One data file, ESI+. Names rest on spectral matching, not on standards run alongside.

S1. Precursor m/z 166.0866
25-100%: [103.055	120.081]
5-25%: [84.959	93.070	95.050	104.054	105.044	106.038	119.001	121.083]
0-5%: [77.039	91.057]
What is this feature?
Fragment formulas: 120.081 C8H10N+, 103.055 C8H7+, 95.050 C6H7O+. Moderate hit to Phenylalanine, c1ccccc1CC(N)C(=O)O; C9H11NO2 as [M+H]+. The formula is firmer than the structure. (Organic acids and derivatives / Carboxylic acids and derivatives). It comes off at 28 s.

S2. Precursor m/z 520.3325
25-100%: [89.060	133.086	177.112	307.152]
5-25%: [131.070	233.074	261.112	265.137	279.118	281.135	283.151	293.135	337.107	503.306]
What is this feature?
Fragments: 133.086 C6H13O3+, 89.060 C4H9O2+. C22H46O12, [M+NH4]+: undecaethylene glycol or an isomer (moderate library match). OCCOCCOCCOCCOCCOCCOCCOCCOCCOCCOCCO. Class: Organic oxygen compounds / Organooxygen compounds. It comes off at 193 s.

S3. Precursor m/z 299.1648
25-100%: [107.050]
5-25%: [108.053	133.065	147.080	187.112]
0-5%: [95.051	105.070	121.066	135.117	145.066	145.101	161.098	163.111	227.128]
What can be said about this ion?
Assigned ions: 187.112 C13H15O+, 147.080 C10H11O+, 133.065 C9H9O+, 107.050 C7H7O+. Likely formula C19H22O3 ([M+H]+, ion C19H23O3+). Class: Diarylheptanoids. Estimated probability 0.87. It comes off at 235 s.
Ranked candidates for C19H22O3 [M+H]+: 1,7-bis(4-hydroxyphenyl)heptan-3-one, O=C(CCCCc1ccc(O)cc1)CCc1ccc(O)cc1, p=0.10 | not listed, p=0.90

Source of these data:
Organism or sample type: Homo sapiens
Instrument: maXis
Preparation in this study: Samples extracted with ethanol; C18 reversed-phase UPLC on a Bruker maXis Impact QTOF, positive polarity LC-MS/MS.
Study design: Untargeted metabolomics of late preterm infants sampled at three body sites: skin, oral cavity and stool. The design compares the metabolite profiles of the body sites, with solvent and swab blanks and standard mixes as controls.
Method: C18 RP-UPLC maXis Impact positive mode
Material: oral cavity swab
Clinical group: healthy late preterm infant
Repository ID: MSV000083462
